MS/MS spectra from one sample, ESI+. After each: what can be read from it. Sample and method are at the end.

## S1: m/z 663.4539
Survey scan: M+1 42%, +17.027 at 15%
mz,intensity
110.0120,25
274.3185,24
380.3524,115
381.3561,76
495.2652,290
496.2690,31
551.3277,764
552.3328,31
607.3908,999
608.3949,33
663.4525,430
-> Formula C42H63O4P, ion [M+H]+. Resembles Tris(2,4-di-tert-butylphenyl)phosphate (CC(C)(C)c1ccc(OP(=O)(Oc2ccc(C(C)(C)C)cc2C(C)(C)C)Oc2ccc(C(C)(C)C)cc2C(C)(C)C)c(C(C)(C)C)c1) but not peak for peak; possibly an isomer. Belongs to Organic acids and derivatives > Organic phosphoric acids and derivatives. RT 778 s. Energy setting: 23.
Annotated peaks: 495.2652 = C30H40O4P+; 551.3277 = C34H48O4P+; 607.3908 = C38H56O4P+; 663.4525 = precursor

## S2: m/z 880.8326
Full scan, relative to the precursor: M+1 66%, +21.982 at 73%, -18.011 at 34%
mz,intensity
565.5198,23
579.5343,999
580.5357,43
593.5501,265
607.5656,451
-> triacylglycerol; TG 52:0; C55H106O6; [M+NH4]+. Only the total of carbons and double bonds is known. RT 778 s. Energy setting: 23.
Annotated peaks: 579.5343 = C37H71O4+; 593.5501 = C38H73O4+; 607.5656 = C39H75O4+

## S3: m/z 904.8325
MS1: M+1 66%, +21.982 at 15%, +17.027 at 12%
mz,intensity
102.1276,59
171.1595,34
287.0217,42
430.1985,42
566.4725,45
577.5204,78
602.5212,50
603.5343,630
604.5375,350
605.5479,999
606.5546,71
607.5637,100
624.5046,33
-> triacylglycerol; TG 54:2; C57H106O6; [M+NH4]+. Only the total of carbons and double bonds is known. RT 781 s. Energy setting: 23.
Annotated peaks: 102.1276 = C6H16N+; 577.5204 = C37H69O4+; 603.5343 = C39H71O4+

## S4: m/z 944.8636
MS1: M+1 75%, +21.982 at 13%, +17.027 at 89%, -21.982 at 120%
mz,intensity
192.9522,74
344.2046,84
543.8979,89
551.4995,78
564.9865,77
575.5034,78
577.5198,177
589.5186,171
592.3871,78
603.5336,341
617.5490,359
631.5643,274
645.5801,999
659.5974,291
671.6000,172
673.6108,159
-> [M+NH4]+ of TG 57:3, C60H110O6 (rule-based lipid annotation). RT 782 s. Energy setting: 23.
Annotated peaks: 575.5034 = C37H67O4+; 577.5198 = C37H69O4+; 589.5186 = C38H69O4+; 603.5336 = C39H71O4+; 617.5490 = C40H73O4+; 631.5643 = C41H75O4+; 645.5801 = C42H77O4+; 659.5974 = C43H79O4+; 673.6108 = C44H81O4+

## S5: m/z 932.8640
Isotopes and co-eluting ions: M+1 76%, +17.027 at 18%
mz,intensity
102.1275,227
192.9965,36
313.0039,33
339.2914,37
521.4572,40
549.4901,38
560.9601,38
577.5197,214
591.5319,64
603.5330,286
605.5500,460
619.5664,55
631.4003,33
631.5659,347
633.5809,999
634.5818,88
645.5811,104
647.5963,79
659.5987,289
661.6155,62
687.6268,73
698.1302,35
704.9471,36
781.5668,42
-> Ion formula C59H114NO6+; adduct and structure open. Likely class: Glycerolipids. Estimated probability 1.00. RT 788 s. Energy setting: 23.
Annotated peaks: 521.4572 = C33H61O4+; 577.5197 = C37H69O4+; 603.5330 = C39H71O4+; 605.5500 = C39H73O4+; 619.5664 = C40H75O4+; 631.5659 = C41H75O4+; 633.5809 = C41H77O4+; 645.5811 = C42H77O4+; 647.5963 = C42H79O4+; 659.5987 = C43H79O4+; 687.6268 = C45H83O4+

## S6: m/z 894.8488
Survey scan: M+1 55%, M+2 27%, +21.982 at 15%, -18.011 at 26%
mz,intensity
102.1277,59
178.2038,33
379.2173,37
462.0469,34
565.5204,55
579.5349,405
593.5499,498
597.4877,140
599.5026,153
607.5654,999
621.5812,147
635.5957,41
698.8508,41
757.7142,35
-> Level 3: TG 53:0 | C56H108O6 | [M+NH4]+. Sum composition; the individual chains are not resolved. RT 793 s. Energy setting: 23.
Annotated peaks: 102.1277 = C6H16N+; 565.5204 = C36H69O4+; 579.5349 = C37H71O4+; 593.5499 = C38H73O4+; 607.5654 = C39H75O4+; 621.5812 = C40H77O4+; 635.5957 = C41H79O4+

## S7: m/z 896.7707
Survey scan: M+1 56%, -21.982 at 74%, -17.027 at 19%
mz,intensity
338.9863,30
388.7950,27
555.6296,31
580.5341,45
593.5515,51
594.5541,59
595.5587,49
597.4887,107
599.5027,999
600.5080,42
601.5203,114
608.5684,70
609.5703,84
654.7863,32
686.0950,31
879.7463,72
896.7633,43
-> triacylglycerol; TG 54:6; C57H98O6; [M+NH4]+. Sum composition; the individual chains are not resolved. RT 793 s. Energy setting: 23.
Annotated peaks: 593.5515 = C38H73O4+; 597.4887 = C39H65O4+; 599.5027 = C39H67O4+; 601.5203 = C39H69O4+; 896.7633 = precursor

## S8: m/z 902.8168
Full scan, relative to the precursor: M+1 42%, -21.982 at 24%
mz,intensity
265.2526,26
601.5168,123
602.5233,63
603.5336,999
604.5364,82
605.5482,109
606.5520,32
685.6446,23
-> triacylglycerol; TG 54:3; C57H104O6; [M+NH4]+. RT 797 s. Energy setting: 23.
Annotated peaks: 603.5336 = C39H71O4+

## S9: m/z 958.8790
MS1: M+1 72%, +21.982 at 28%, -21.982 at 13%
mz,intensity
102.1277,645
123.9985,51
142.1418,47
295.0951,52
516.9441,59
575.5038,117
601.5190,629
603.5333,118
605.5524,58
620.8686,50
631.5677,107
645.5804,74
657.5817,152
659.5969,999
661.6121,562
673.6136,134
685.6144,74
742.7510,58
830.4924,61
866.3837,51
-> Ion formula C61H116NO6+; adduct and structure open. Likely class: Glycerolipids. Estimated probability 0.99. RT 797 s. Energy setting: 23.
Annotated peaks: 575.5038 = C37H67O4+; 601.5190 = C39H69O4+; 603.5333 = C39H71O4+; 645.5804 = C42H77O4+; 657.5817 = C43H77O4+; 659.5969 = C43H79O4+; 661.6121 = C43H81O4+; 673.6136 = C44H81O4+; 685.6144 = C45H81O4+

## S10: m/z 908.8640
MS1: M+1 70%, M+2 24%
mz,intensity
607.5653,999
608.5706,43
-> Level 3: TG 54:0 | C57H110O6 | [M+NH4]+. Sum composition; the individual chains are not resolved. RT 802 s. Energy setting: 23.
Annotated peaks: 607.5653 = C39H75O4+

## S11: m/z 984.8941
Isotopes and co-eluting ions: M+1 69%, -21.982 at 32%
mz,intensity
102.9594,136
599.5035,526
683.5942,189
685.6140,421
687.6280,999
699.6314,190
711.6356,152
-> triacylglycerol; TG 60:4; C63H114O6; [M+NH4]+. RT 804 s. Energy setting: 23.
Annotated peaks: 599.5035 = C39H67O4+; 685.6140 = C45H81O4+; 687.6280 = C45H83O4+

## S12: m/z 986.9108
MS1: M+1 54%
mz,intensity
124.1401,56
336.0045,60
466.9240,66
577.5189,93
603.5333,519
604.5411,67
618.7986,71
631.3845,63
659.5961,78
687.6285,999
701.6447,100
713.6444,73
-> Level 3: TG 60:3 | C63H116O6 | [M+NH4]+. RT 815 s. Energy setting: 23.
Annotated peaks: 577.5189 = C37H69O4+; 603.5333 = C39H71O4+; 659.5961 = C43H79O4+; 687.6285 = C45H83O4+; 701.6447 = C46H85O4+; 713.6444 = C47H85O4+

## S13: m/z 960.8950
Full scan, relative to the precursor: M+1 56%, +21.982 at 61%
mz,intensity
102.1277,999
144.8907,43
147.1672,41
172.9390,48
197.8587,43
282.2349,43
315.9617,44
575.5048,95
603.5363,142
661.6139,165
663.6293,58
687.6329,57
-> Ion formula C61H118NO6+; adduct and structure open. Likely class: Glycerolipids. Estimated probability 0.96. RT 819 s. Energy setting: 23.
Annotated peaks: 575.5048 = C37H67O4+; 661.6139 = C43H81O4+; 663.6293 = C43H83O4+

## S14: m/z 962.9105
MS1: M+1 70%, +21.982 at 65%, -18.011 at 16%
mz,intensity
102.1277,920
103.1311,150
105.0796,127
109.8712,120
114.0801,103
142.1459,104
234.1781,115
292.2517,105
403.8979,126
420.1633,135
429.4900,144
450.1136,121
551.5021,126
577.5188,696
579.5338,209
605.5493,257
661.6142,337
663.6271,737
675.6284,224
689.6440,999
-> Ion formula C61H120NO6+; adduct and structure open. Likely class: Glycerolipids. Estimated probability 1.00. RT 831 s. Energy setting: 23.
Annotated peaks: 551.5021 = C35H67O4+; 577.5188 = C37H69O4+; 579.5338 = C37H71O4+; 605.5493 = C39H73O4+; 661.6142 = C43H81O4+; 663.6271 = C43H83O4+; 675.6284 = C44H83O4+; 689.6440 = C45H85O4+

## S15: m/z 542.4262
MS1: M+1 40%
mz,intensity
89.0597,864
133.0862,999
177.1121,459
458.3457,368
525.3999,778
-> C27H60NO9+; most likely C27H56O9 as [M+NH4]+. No structure assigned. Likely class: Organooxygen compounds. Estimated probability 0.97. RT 857 s. Energy setting: 23.
Ranked candidates for C27H56O9 [M+NH4]+: 30% CCCCCCCCCCCOCCOCCOCCOCCOCCOCCOCCOCCO; 70% something else
Annotated peaks: 89.0597 = C4H9O2+; 133.0862 = C6H13O3+; 177.1121 = C8H17O4+; 525.3999 = C27H57O9+

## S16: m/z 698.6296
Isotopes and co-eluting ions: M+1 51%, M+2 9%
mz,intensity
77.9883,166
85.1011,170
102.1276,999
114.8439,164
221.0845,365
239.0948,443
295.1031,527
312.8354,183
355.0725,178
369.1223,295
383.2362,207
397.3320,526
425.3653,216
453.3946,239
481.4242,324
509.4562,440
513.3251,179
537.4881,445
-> Ion formula C42H84NO6+; adduct and structure open. Likely class: Glycerolipids. Estimated probability 0.99. RT 870 s. Energy setting: 23.
Annotated peaks: 85.1011 = C6H13+; 397.3320 = C24H45O4+; 453.3946 = C28H53O4+; 481.4242 = C30H57O4+; 509.4562 = C32H61O4+; 537.4881 = C34H65O4+

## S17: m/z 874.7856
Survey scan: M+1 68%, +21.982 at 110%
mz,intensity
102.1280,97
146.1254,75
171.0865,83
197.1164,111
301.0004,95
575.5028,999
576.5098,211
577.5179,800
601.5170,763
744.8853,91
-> Level 3: TG 52:3 | C55H100O6 | [M+NH4]+. RT 916 s. Energy setting: 23.
Annotated peaks: 102.1280 = C6H16N+; 197.1164 = C11H17O3+; 575.5028 = C37H67O4+; 576.5098 = C37H68O4+•; 577.5179 = C37H69O4+

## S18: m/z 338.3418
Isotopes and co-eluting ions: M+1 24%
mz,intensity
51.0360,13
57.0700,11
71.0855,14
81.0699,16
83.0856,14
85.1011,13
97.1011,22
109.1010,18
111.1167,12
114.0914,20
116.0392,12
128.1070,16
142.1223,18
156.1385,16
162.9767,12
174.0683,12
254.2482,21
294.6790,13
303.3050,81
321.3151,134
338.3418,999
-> C22H44NO+; most likely C22H43NO as [M+H]+. No structure assigned. Likely class: Fatty Acyls. Estimated probability 0.93. RT 1055 s. Energy setting: 23.
Annotated peaks: 57.0700 = C4H9+; 71.0855 = C5H11+; 81.0699 = C6H9+; 83.0856 = C6H11+; 85.1011 = C6H13+; 97.1011 = C7H13+; 109.1010 = C8H13+; 111.1167 = C8H15+; 114.0914 = C6H12NO+; 128.1070 = C7H14NO+; 142.1223 = C8H16NO+; 156.1385 = C9H18NO+; 254.2482 = C16H32NO+; 303.3050 = C22H39+; 321.3151 = C22H41O+; 338.3418 = precursor

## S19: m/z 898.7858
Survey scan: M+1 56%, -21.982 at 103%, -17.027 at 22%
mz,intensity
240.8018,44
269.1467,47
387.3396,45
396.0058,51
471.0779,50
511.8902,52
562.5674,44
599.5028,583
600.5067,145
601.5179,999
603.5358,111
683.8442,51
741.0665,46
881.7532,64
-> C57H104NO6+; most likely C57H100O6 as [M+NH4]+. No structure assigned. Likely class: Glycerolipids. Estimated probability 0.95. RT 1095 s. Energy setting: 23.
Annotated peaks: 599.5028 = C39H67O4+; 601.5179 = C39H69O4+; 603.5358 = C39H71O4+

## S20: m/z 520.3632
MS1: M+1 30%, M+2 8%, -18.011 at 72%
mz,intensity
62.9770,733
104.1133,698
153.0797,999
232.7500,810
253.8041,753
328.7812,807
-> No confident match or formula. RT 1173 s. Energy setting: 23.

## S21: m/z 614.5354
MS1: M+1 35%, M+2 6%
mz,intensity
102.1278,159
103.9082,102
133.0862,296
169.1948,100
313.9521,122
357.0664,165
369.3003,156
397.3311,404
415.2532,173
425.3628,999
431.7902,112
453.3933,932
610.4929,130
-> Ion formula C36H72NO6+; adduct and structure open. Likely class: Glycerolipids. Estimated probability 1.00. RT 1178 s. Energy setting: 23.
Annotated peaks: 169.1948 = C12H25+; 369.3003 = C22H41O4+; 397.3311 = C24H45O4+; 425.3628 = C26H49O4+; 453.3933 = C28H53O4+

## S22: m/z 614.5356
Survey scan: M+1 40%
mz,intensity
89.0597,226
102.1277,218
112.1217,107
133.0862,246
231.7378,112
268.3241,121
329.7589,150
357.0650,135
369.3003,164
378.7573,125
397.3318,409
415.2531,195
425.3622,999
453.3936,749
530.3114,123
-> Ion formula C36H72NO6+; adduct and structure open. Likely class: Glycerolipids. Estimated probability 1.00. RT 1232 s. Energy setting: 23.
Annotated peaks: 369.3003 = C22H41O4+; 397.3318 = C24H45O4+; 425.3622 = C26H49O4+; 453.3936 = C28H53O4+

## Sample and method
Sample origin: Homo sapiens
MS platform: Thermo Orbitrap Exploris 240
Preparation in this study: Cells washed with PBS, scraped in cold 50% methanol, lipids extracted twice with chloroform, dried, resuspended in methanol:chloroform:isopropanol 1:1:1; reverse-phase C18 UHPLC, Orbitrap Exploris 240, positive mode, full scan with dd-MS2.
Strain: HFF-hTERT fibroblasts
Time: 48 hours post infection
Material: cultured fibroblast cells
Treatment: mock infection
Dataset: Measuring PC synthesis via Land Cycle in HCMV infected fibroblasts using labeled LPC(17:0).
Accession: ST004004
